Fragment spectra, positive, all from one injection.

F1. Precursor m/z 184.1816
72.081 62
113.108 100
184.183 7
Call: Composition C10H22N3+; not identified further. Estimated probability 1.00. Observed at 13.9 min. CE 30.
Peak assignments: 72.081 = C4H10N+; 113.108 = C6H13N2+ loss of C4H9N; 184.183 = precursor

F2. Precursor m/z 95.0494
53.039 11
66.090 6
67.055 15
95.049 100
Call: Composition C6H7O+; not identified further. Estimated probability 0.97. Observed at 13.9 min. CE 30.
Peak assignments: 53.039 = C4H5+ loss of C2H2O; 67.055 = C5H7+ loss of CO; 95.049 = precursor

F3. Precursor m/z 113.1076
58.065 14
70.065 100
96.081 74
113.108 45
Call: C6H13N2+; most likely C6H12N2 as [M+H]+. No structure assigned. Estimated probability 0.96. Observed at 13.9 min. CE 30.
Peak assignments: 58.065 = C3H8N+ loss of C3H5N; 70.065 = C4H8N+ loss of C2H5N; 96.081 = C6H10N+ loss of NH3; 113.108 = precursor

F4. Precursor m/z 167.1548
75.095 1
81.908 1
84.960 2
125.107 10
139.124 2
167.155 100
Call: Composition C10H19N2+; not identified further. Estimated probability 0.99. Observed at 13.9 min. CE 30.
Peak assignments: 125.107 = C7H13N2+ loss of C3H6; 139.124 = C8H15N2+ loss of C2H4; 167.155 = precursor

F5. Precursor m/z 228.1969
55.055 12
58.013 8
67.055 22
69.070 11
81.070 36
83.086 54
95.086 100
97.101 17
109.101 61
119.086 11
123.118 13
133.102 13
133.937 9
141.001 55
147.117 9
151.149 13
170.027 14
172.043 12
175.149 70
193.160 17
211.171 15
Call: Composition C13H26NO2+; not identified further. Estimated probability 1.00. Observed at 13.9 min. CE 30.
Peak assignments: 55.055 = C4H7+; 67.055 = C5H7+; 69.070 = C5H9+; 81.070 = C6H9+; 83.086 = C6H11+; 95.086 = C7H11+; 97.101 = C7H13+; 109.101 = C8H13+; 119.086 = C9H11+; 123.118 = C9H15+; 133.102 = C10H13+ loss of C3H13NO2; 147.117 = C11H15+ loss of C2H11NO2; 151.149 = C11H19+ loss of C2H7NO2; 175.149 = C13H19+ loss of 2 H2O + NH3; 193.160 = C13H21O+ loss of H2O + NH3; 211.171 = C13H23O2+ loss of NH3

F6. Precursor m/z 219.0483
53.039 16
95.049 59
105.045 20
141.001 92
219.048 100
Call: C12H11O2S+; most likely C12H10O2S as [M+H]+. No structure assigned. Class: Benzene and substituted derivatives. Estimated probability 1.00. Observed at 13.9 min. CE 30.
Chance of each structure for C12H10O2S [M+H]+: 0.47 Diphenylsulfone, O=S(=O)(c1ccccc1)c1ccccc1; 0.53 other
Peak assignments: 53.039 = C4H5+; 95.049 = C6H7O+; 141.001 = C6H5O2S+ loss of C6H6; 219.048 = precursor

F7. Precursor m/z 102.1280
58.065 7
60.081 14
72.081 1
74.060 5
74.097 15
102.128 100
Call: Composition C6H16N+; not identified further. Estimated probability 1.00. Observed at 13.9 min. CE 30.
Peak assignments: 58.065 = C3H8N+ loss of C3H8; 60.081 = C3H10N+ loss of C3H6; 72.081 = C4H10N+ loss of C2H6; 74.097 = C4H12N+ loss of C2H4; 102.128 = precursor

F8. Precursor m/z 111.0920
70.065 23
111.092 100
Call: Composition C6H11N2+; not identified further. Estimated probability 0.99. Observed at 13.9 min. CE 30.
Peak assignments: 70.065 = C4H8N+ loss of C2H3N; 111.092 = precursor

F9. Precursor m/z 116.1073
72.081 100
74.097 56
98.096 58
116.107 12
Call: Composition C6H14NO+; not identified further. Estimated probability 1.00. Observed at 13.9 min. CE 30.
Peak assignments: 72.081 = C4H10N+ loss of C2H4O; 74.097 = C4H12N+ loss of C2H2O; 98.096 = C6H12N+ loss of H2O; 116.107 = precursor

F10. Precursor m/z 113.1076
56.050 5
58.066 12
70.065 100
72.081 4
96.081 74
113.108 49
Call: C6H13N2+; most likely C6H12N2 as [M+H]+. No structure assigned. Estimated probability 0.96. Observed at 14.0 min. CE 30.
Peak assignments: 56.050 = C3H6N+ loss of C3H7N; 58.066 = C3H8N+ loss of C3H5N; 70.065 = C4H8N+ loss of C2H5N; 72.081 = C4H10N+ loss of C2H3N; 96.081 = C6H10N+ loss of NH3; 113.108 = precursor

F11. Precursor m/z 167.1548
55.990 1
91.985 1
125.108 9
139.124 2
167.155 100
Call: Composition C10H19N2+; not identified further. Estimated probability 0.99. Observed at 14.0 min. CE 30.
Peak assignments: 125.108 = C7H13N2+ loss of C3H6; 139.124 = C8H15N2+ loss of C2H4; 167.155 = precursor

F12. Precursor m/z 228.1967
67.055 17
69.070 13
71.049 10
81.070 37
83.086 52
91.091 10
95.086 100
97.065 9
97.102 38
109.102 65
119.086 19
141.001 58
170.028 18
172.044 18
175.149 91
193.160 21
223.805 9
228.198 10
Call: Composition C13H26NO2+; not identified further. Estimated probability 1.00. Observed at 14.0 min. CE 30.
Peak assignments: 67.055 = C5H7+; 69.070 = C5H9+; 71.049 = C4H7O+; 81.070 = C6H9+; 83.086 = C6H11+; 95.086 = C7H11+; 97.065 = C6H9O+; 97.102 = C7H13+; 109.102 = C8H13+; 119.086 = C9H11+; 175.149 = C13H19+ loss of 2 H2O + NH3; 193.160 = C13H21O+ loss of H2O + NH3; 228.198 = precursor

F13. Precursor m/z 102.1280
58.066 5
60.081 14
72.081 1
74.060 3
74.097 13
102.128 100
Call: Composition C6H16N+; not identified further. Class: Organonitrogen compounds. Estimated probability 1.00. Observed at 14.0 min. CE 30.
Peak assignments: 58.066 = C3H8N+ loss of C3H8; 60.081 = C3H10N+ loss of C3H6; 72.081 = C4H10N+ loss of C2H6; 74.097 = C4H12N+ loss of C2H4; 102.128 = precursor

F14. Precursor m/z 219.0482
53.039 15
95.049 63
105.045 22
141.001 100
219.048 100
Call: C12H11O2S+; most likely C12H10O2S as [M+H]+. No structure assigned. Class: Benzene and substituted derivatives. Estimated probability 1.00. Observed at 14.0 min. CE 30.
Chance of each structure for C12H10O2S [M+H]+: 0.47 Diphenylsulfone, O=S(=O)(c1ccccc1)c1ccccc1; 0.53 other
Peak assignments: 53.039 = C4H5+; 95.049 = C6H7O+; 141.001 = C6H5O2S+ loss of C6H6; 219.048 = precursor

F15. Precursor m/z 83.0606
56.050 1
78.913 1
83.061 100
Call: C4H7N2+; most likely C4H6N2 as [M+H]+. No structure assigned. Estimated probability 0.93. Observed at 14.0 min. CE 30.
Chance of each structure for C4H6N2 [M+H]+: 0.45 Fomepizole, Cc1cn[nH]c1; 0.08 4-methylimidazole, Cc1cnc[nH]1; 0.03 1-Methylimidazole, Cn1ccnc1; 0.44 other
Peak assignments: 56.050 = C3H6N+ loss of HCN; 83.061 = precursor

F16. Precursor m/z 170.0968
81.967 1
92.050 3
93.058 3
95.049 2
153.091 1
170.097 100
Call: Composition C12H12N+; not identified further. Class: Benzene and substituted derivatives. Estimated probability 1.00. Observed at 14.0 min. CE 30.
Peak assignments: 92.050 = C6H6N+ loss of C6H6; 93.058 = C6H7N+•; 170.097 = precursor

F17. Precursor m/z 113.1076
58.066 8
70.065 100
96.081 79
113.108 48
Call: Composition C6H13N2+; not identified further. Estimated probability 1.00. Observed at 14.0 min. CE 30.
Peak assignments: 58.066 = C3H8N+ loss of C3H5N; 70.065 = C4H8N+ loss of C2H5N; 96.081 = C6H10N+ loss of NH3; 113.108 = precursor

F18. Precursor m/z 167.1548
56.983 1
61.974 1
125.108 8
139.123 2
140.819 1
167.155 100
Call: Composition C10H19N2+; not identified further. Estimated probability 0.96. Observed at 14.0 min. CE 30.
Peak assignments: 125.108 = C7H13N2+ loss of C3H6; 139.123 = C8H15N2+ loss of C2H4; 167.155 = precursor

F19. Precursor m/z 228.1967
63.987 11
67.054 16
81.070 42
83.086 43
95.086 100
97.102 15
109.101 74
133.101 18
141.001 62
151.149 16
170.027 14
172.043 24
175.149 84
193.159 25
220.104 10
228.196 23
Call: Composition C13H26NO2+; not identified further. Estimated probability 1.00. Observed at 14.0 min. CE 30.
Peak assignments: 67.054 = C5H7+; 81.070 = C6H9+; 83.086 = C6H11+; 95.086 = C7H11+; 97.102 = C7H13+; 109.101 = C8H13+; 133.101 = C10H13+ loss of C3H13NO2; 151.149 = C11H19+ loss of C2H7NO2; 175.149 = C13H19+ loss of 2 H2O + NH3; 193.159 = C13H21O+ loss of H2O + NH3; 228.196 = precursor

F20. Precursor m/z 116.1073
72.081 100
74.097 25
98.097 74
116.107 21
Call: Composition C6H14NO+; not identified further. Estimated probability 1.00. Observed at 14.0 min. CE 30.
Peak assignments: 72.081 = C4H10N+ loss of C2H4O; 74.097 = C4H12N+ loss of C2H2O; 98.097 = C6H12N+ loss of H2O; 116.107 = precursor

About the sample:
Sample origin: Homo sapiens
MS platform: Thermo Q Exactive Plus Orbitrap
This injection: time: time point 18; material: jejunum lumen supernatant; method: HILIC, positive mode; factor: Time point 18
Dataset: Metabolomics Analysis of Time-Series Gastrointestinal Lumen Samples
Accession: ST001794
